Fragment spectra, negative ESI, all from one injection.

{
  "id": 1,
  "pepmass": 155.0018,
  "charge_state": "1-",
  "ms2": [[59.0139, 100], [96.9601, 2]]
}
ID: Ion C3H7O5S-; neutral C3H8O5S, RDBE 0; structure open.
Peak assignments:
- 59.0139: C2H3O2- loss of CH4O3S

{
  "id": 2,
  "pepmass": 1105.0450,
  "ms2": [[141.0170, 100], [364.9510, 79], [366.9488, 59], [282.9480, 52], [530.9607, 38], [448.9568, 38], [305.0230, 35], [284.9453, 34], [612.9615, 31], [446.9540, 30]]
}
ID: No annotation.

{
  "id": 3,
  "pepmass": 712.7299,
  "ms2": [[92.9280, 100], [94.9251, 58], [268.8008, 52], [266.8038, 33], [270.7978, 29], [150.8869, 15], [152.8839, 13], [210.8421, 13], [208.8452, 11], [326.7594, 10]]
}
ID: Unassigned.

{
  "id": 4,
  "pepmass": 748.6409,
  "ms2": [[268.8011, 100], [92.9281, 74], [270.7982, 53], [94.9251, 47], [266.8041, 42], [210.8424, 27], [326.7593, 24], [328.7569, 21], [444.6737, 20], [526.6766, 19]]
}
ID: No confident match or formula.

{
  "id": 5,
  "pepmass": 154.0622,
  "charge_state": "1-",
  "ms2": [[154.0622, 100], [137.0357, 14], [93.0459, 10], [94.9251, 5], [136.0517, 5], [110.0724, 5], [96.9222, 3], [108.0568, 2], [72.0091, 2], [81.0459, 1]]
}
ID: [M-H]-, C6H9N3O2, NC(Cc1cnc[nH]1)C(=O)O, histidine [level 2].
Peak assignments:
- 154.0622: precursor
- 137.0357: C6H5N2O2- loss of NH3
- 136.0517: C6H6N3O- loss of H2O
- 110.0724: C5H8N3- loss of CO2
- 108.0568: C5H6N3- loss of CH2O2
- 93.0459: C5H5N2- loss of CH3NO2
- 81.0459: C4H5N2- (piece *Cc1cnc[nH]1)
- 72.0091: C2H2NO2- loss of C4H6N2

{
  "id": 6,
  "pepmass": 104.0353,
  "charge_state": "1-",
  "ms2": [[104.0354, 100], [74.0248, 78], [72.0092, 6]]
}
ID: Best structure, with high confidence: SERINE, NC(CO)C(=O)O (C3H7NO3, [M-H]-). Confidence 0.91.
Possible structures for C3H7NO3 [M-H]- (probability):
- SERINE, NC(CO)C(=O)O 91%
- something else 9%
Peak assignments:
- 104.0354: precursor
- 74.0248: C2H4NO2- glycinate
- 72.0092: C2H2NO2- loss of CH4O

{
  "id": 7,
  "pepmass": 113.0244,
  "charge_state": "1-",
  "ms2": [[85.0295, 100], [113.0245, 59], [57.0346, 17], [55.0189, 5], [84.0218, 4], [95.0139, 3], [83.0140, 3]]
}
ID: The ion is C5H5O3-. Confidence 1.00.
Peak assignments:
- 113.0245: precursor
- 85.0295: C4H5O2- loss of CO
- 57.0346: C3H5O- loss of C2O2
- 55.0189: C3H3O- loss of C2H2O2

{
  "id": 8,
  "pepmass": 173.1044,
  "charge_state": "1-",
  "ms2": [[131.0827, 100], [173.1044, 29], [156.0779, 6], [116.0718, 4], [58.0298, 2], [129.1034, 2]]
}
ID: Best structure, with high confidence: Arginine, NC(N)=NCCCC(N)C(=O)O (C6H14N4O2, [M-H]-). Confidence 0.92.
Possible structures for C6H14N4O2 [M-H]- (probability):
- Arginine, NC(N)=NCCCC(N)C(=O)O 92%
- something else 8%
Peak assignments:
- 173.1044: precursor
- 156.0779: C6H10N3O2- loss of NH3
- 131.0827: C5H11N2O2- loss of CH2N2

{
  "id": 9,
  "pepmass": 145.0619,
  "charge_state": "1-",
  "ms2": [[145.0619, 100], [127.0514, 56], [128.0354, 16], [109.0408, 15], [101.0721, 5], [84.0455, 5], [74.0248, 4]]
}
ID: [M-H]- of Glutamine (C5H10N2O3); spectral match. N=C(O)CCC(N)C(=O)O Could also be Ala-gly (CC(N)C(=O)NCC(=O)O).
Peak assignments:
- 145.0619: precursor
- 128.0354: C5H6NO3- loss of NH3
- 127.0514: C5H7N2O2- loss of H2O
- 109.0408: C5H5N2O- loss of 2 H2O
- 101.0721: C4H9N2O- loss of CO2
- 84.0455: C4H6NO- loss of CH3NO2
- 74.0248: C2H4NO2- loss of C3H5NO

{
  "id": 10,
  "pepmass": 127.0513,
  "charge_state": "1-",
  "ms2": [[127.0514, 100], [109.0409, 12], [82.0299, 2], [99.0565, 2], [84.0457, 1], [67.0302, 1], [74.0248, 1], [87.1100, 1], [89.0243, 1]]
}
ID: The ion is C5H7N2O2-. Confidence 1.00.
Peak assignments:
- 127.0514: precursor
- 109.0409: C5H5N2O- loss of H2O
- 99.0565: C4H7N2O- loss of CO
- 84.0457: C4H6NO- loss of HNCO
- 82.0299: C4H4NO- loss of CH3NO
- 74.0248: C2H4NO2- loss of C3H3N
- 67.0302: C3H3N2- loss of C2H4O2

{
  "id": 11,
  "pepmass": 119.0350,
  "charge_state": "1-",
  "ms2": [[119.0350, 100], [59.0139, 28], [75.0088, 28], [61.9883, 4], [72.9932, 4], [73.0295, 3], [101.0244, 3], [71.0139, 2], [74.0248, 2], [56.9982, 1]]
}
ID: The ion is C4H7O4-. Confidence 1.00.
Peak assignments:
- 119.0350: precursor
- 101.0244: C4H5O3- loss of H2O
- 75.0088: C2H3O3- loss of C2H4O
- 73.0295: C3H5O2- loss of CH2O2
- 72.9932: C2HO3- loss of C2H6O
- 71.0139: C3H3O2- loss of CH4O2
- 59.0139: C2H3O2- loss of C2H4O2
- 56.9982: C2HO2- loss of C2H6O2

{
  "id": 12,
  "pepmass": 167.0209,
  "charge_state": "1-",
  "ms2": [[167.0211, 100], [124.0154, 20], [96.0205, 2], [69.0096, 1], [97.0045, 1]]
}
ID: Best structure, with high confidence: Uric acid, O=c1[nH]c(=O)c2[nH]c(O)nc2[nH]1 (C5H4N4O3, [M-H]-). Confidence 0.96.
Possible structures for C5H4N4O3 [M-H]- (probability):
- Uric acid, O=c1[nH]c(=O)c2[nH]c(O)nc2[nH]1 96%
- something else 4%
Peak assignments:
- 167.0211: precursor
- 124.0154: C4H2N3O2- loss of HNCO
- 96.0205: C3H2N3O- loss of C2HNO2

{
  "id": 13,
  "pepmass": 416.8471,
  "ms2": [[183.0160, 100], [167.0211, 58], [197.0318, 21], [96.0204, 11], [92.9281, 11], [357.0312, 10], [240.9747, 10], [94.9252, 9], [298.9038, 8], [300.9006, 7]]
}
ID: No confident match or formula.

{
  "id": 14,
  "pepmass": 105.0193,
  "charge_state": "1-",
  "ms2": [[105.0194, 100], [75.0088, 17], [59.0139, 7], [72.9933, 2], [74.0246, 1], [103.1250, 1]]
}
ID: The ion is C3H5O4-. Confidence 0.99.
Peak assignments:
- 105.0194: precursor
- 75.0088: C2H3O3- loss of CH2O
- 72.9933: C2HO3- loss of CH4O
- 59.0139: C2H3O2- loss of CH2O2

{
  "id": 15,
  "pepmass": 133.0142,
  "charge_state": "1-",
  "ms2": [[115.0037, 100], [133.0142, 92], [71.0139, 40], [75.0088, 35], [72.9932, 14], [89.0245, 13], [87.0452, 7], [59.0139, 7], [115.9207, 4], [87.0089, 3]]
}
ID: Level 2: Malic acid | C4H6O5 | [M-H]- | OC(=O)CC(O)C(=O)O.
Peak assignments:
- 133.0142: precursor
- 115.0037: C4H3O4- loss of H2O
- 89.0245: C3H5O3- loss of CO2
- 87.0089: C3H3O3- loss of CH2O2
- 72.9932: C2HO3- loss of C2H4O2
- 71.0139: C3H3O2- loss of CH2O3

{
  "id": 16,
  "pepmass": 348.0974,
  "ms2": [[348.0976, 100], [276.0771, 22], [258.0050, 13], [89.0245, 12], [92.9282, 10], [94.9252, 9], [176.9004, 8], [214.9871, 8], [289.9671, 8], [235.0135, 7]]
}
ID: Not annotated.

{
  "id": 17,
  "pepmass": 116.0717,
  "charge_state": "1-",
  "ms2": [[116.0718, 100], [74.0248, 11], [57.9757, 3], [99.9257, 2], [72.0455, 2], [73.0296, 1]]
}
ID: Likely formula C5H11NO2 ([M-H]-, ion C5H10NO2-). Confidence 0.94.
Peak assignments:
- 116.0718: precursor
- 74.0248: C2H4NO2- loss of C3H6
- 73.0296: C3H5O2- loss of C2H5N
- 72.0455: C3H6NO- loss of C2H4O

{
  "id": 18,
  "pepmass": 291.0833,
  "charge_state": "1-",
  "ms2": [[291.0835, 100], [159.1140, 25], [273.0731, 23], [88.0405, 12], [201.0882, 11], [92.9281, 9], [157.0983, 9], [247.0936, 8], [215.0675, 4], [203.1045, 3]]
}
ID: EDTA, C10H16N2O8, [M-H]-, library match (level 2). SMILES O=C(O)CN(CCN(CC(=O)O)CC(=O)O)CC(=O)O.
Peak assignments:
- 291.0835: precursor
- 273.0731: C10H13N2O7- loss of H2O
- 247.0936: C9H15N2O6- loss of CO2
- 215.0675: C8H11N2O5- loss of C2H4O3
- 203.1045: C8H15N2O4- loss of C2O4
- 201.0882: C8H13N2O4- loss of C2H2O4
- 159.1140: C7H15N2O2-
- 157.0983: C7H13N2O2-
- 88.0405: C3H6NO2-

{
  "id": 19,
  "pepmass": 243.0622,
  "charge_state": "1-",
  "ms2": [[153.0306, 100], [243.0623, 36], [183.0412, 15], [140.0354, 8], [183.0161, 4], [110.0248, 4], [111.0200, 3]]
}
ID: Level 2: Pseudouridine | C9H12N2O6 | [M-H]- | OCC1OC(c2cnc(O)nc2O)C(O)C1O.
Peak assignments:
- 243.0623: precursor
- 183.0412: C7H7N2O4- loss of C2H4O2
- 153.0306: C6H5N2O3- loss of C3H6O3
- 140.0354: C6H6NO3-
- 111.0200: C4H3N2O2- (piece *c1cnc(O)nc1O)
- 110.0248: C5H4NO2-

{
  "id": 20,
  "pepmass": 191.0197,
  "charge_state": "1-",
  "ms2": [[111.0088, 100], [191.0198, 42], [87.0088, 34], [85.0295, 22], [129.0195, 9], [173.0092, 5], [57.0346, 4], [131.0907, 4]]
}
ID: Level 2: Citric acid | C6H8O7 | [M-H]- | O=C(O)CC(O)(CC(=O)O)C(=O)O.
Peak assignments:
- 191.0198: precursor
- 173.0092: C6H5O6- loss of H2O
- 129.0195: C5H5O4- loss of CH2O3
- 111.0088: C5H3O3- loss of CH4O4
- 87.0088: C3H3O3-
- 85.0295: C4H5O2-
- 57.0346: C3H5O-

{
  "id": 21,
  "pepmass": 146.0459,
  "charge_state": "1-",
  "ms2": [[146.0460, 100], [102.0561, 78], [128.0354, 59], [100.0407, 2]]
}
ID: Best structure, with high confidence: glutamic acid, NC(CCC(=O)O)C(=O)O (C5H9NO4, [M-H]-). Confidence 0.94.
Possible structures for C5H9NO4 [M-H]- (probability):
- glutamic acid, NC(CCC(=O)O)C(=O)O 94%
- something else 6%
Peak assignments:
- 146.0460: precursor
- 128.0354: C5H6NO3- loss of H2O
- 102.0561: C4H8NO2- loss of CO2

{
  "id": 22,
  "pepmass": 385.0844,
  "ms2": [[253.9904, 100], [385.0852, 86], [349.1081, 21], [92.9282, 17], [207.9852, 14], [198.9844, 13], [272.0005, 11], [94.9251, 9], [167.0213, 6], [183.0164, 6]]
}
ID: No annotation.

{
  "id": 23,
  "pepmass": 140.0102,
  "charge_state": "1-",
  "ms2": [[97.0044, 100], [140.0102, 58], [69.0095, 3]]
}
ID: Likely formula C4H3N3O3 ([M-H]-, ion C4H2N3O3-). Confidence 0.94.
Peak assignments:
- 140.0102: precursor
- 97.0044: C3HN2O2- loss of HNCO

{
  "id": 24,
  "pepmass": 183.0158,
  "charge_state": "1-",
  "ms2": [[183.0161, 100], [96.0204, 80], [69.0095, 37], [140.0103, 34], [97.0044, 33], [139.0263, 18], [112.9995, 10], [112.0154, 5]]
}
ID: The ion is C5H3N4O4-. Confidence 1.00.
Peak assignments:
- 183.0161: precursor
- 140.0103: C4H2N3O3- loss of HNCO
- 139.0263: C4H3N4O2- loss of CO2
- 112.9995: C3HN2O3- loss of C2H2N2O
- 112.0154: C3H2N3O2- loss of C2HNO2
- 97.0044: C3HN2O2- loss of C2H2N2O2
- 96.0204: C3H2N3O- loss of C2HNO3
- 69.0095: C2HN2O-

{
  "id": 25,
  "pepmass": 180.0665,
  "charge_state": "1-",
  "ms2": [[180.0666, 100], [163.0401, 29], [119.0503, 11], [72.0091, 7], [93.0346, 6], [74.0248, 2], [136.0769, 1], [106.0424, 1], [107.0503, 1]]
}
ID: Neutral formula C9H11NO3 ([M-H]-); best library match Tyrosine, SMILES NC(Cc1ccc(O)cc1)C(=O)O.
Peak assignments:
- 180.0666: precursor
- 163.0401: C9H7O3- loss of NH3
- 136.0769: C8H10NO- loss of CO2
- 119.0503: C8H7O- loss of CH3NO2
- 107.0503: C7H7O- (piece *Cc1ccc(O)cc1)
- 93.0346: C6H5O- (piece *c1ccc(O)cc1)
- 74.0248: C2H4NO2- glycinate
- 72.0091: C2H2NO2-

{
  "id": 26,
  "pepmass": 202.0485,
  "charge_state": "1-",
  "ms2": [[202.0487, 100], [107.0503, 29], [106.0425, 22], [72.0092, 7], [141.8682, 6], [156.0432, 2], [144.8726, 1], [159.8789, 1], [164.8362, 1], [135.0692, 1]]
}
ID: The ion is C9H9NNaO3-. This ion alone may not settle the call. Confidence 0.98.
Peak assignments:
- 202.0487: precursor
- 156.0432: C8H7NNaO- loss of CH2O2
- 107.0503: C7H7O- loss of C2H2NNaO2
- 106.0425: C7H6O-•
- 72.0092: C2H2NO2-

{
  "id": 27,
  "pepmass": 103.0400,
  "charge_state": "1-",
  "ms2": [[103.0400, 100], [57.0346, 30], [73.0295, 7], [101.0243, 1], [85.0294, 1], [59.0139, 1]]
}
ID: The ion is C4H7O3-. Confidence 1.00.
Peak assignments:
- 103.0400: precursor
- 73.0295: C3H5O2- loss of CH2O
- 57.0346: C3H5O- loss of CH2O2

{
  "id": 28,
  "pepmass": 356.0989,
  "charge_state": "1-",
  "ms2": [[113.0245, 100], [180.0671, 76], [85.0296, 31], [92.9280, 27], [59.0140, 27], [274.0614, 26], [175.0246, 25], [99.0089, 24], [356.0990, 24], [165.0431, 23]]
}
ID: The ion is C15H18NO9-. Confidence 0.95.
Peak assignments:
- 356.0990: precursor
- 180.0671: C9H10NO3-
- 175.0246: C6H7O6-
- 165.0431: C8H7NO3-•
- 113.0245: C5H5O3-
- 99.0089: C4H3O3-
- 85.0296: C4H5O2-
- 59.0140: C2H3O2-

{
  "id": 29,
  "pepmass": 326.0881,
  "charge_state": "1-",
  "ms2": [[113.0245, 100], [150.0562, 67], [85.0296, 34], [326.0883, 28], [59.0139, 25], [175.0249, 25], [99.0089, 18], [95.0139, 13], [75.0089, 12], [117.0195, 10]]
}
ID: Putatively Acetaminophen glucuronide (C14H17NO8, [M-H]-): CC(=O)Nc1ccc(OC2OC(C(=O)O)C(O)C(O)C2O)cc1 A positional isomer or stereoisomer could give the same spectrum.
Peak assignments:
- 326.0883: precursor
- 175.0249: C6H7O6-
- 150.0562: C8H8NO2-
- 117.0195: C4H5O4-
- 113.0245: C5H5O3-
- 99.0089: C4H3O3-
- 95.0139: C5H3O2-
- 85.0296: C4H5O2-
- 75.0089: C2H3O3-
- 59.0139: C2H3O2-

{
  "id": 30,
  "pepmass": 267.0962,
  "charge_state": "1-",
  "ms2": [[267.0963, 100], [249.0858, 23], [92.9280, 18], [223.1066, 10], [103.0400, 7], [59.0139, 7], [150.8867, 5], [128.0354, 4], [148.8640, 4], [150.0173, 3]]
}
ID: The ion is C10H16N2NaO5-. This ion alone may not settle the call. Confidence 0.98.
Peak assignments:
- 267.0963: precursor
- 249.0858: C10H14N2NaO4- loss of H2O
- 223.1066: C9H16N2NaO3- loss of CO2
- 150.0173: C5H5NNaO3-
- 128.0354: C5H6NO3-
- 103.0400: C4H7O3-
- 59.0139: C2H3O2-

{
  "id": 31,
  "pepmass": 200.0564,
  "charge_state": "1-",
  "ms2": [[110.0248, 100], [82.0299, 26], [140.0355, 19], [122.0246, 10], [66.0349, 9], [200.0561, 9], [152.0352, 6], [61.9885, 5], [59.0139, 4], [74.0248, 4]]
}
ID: Precursor ion composition C8H10NO5-; no structure assigned.
Peak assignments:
- 200.0561: precursor
- 152.0352: C7H6NO3- loss of CH4O2
- 140.0355: C6H6NO3- loss of C2H4O2
- 122.0246: C6H4NO2- loss of C2H6O3
- 110.0248: C5H4NO2- loss of C3H6O3
- 82.0299: C4H4NO-
- 66.0349: C4H4N-
- 59.0139: C2H3O2-

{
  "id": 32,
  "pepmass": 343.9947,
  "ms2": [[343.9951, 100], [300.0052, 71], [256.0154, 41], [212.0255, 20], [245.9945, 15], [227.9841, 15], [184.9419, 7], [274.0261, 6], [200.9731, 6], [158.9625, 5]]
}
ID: Not annotated.

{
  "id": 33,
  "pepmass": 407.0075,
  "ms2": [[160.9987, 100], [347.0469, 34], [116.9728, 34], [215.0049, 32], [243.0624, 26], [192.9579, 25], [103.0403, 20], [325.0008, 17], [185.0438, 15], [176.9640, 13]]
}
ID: Unknown.

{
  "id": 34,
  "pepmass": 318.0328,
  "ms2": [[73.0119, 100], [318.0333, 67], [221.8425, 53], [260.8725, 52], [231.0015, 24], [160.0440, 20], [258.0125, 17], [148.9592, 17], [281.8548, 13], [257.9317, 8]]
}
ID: Unassigned.

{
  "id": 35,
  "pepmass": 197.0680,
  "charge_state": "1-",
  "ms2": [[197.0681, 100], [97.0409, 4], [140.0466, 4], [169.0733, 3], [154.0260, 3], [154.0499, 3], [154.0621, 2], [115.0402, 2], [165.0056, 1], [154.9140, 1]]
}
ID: Likely formula C7H10N4O3 ([M-H]-, ion C7H9N4O3-). Confidence 0.99.
Possible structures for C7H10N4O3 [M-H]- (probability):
- CN(C=O)c1c(N)[nH]c(=O)n(C)c1=O 20%
- 6-Amino-5-(N-methylformylamino)-1-methyluracil, CN(C=O)c1c(N)n(C)c(=O)[nH]c1=O 19%
- CNc1[nH]c(=O)[nH]c(=O)c1N(C)C=O 11%
- 6-Amino-5-formamido-1,3-dimethyluracil, Cn1c(N)c(NC=O)c(=O)n(C)c1=O 11%
- something else 39%
Peak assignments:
- 197.0681: precursor
- 169.0733: C6H9N4O2- loss of CO
- 154.0621: C6H8N3O2- loss of HNCO
- 154.0499: C5H6N4O2-•
- 154.0260: C5H4N3O3- loss of C2H5N
- 140.0466: C5H6N3O2- loss of C2H3NO
- 115.0402: C5H7O3- loss of C2H2N4
- 97.0409: C4H5N2O-

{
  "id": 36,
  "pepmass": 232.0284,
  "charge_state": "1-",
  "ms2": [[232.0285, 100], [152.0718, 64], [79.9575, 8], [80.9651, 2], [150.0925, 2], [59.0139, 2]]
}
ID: Likely formula C8H11NO5S ([M-H]-, ion C8H10NO5S-). Class: Organic sulfuric acids and derivatives. Confidence 0.97.
Possible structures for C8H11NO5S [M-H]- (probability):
- dopamine 4-O-sulfate, NCCc1ccc(OS(=O)(=O)O)c(O)c1 10%
- dopamine 3-O-sulfate, NCCc1ccc(O)c(OS(=O)(=O)O)c1 8%
- something else 82%
Peak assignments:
- 232.0285: precursor
- 152.0718: C8H10NO2- loss of SO3

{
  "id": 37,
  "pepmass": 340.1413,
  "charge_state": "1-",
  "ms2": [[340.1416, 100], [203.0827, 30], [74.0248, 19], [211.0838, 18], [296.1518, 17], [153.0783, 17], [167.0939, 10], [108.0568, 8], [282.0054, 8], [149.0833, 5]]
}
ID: [M-H]- of C17H19N5O3: His Trp from METLIN, NC(Cc1cnc[nH]1)C(=O)NC(Cc1c[nH]c2ccccc12)C(=O)O, or an isomer much like it. Class: Carboxylic acids and derivatives. Confidence 0.97.
Possible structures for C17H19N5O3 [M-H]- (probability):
- His Trp from METLIN, NC(Cc1cnc[nH]1)C(=O)NC(Cc1c[nH]c2ccccc12)C(=O)O 97%
- something else 3%
Peak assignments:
- 340.1416: precursor
- 296.1518: C16H18N5O- loss of CO2
- 211.0838: C8H11N4O3-
- 203.0827: C11H11N2O2-
- 167.0939: C7H11N4O-
- 153.0783: C6H9N4O-
- 149.0833: C7H9N4-
- 108.0568: C5H6N3-
- 74.0248: C2H4NO2-

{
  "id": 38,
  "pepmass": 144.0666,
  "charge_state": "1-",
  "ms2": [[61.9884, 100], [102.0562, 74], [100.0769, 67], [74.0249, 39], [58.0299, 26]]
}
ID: The ion is C6H10NO3-. Class: Carboxylic acids and derivatives. Confidence 1.00.
Peak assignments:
- 102.0562: C4H8NO2- loss of C2H2O
- 100.0769: C5H10NO- loss of CO2
- 74.0249: C2H4NO2- loss of C4H6O
- 58.0299: C2H4NO- loss of C4H6O2
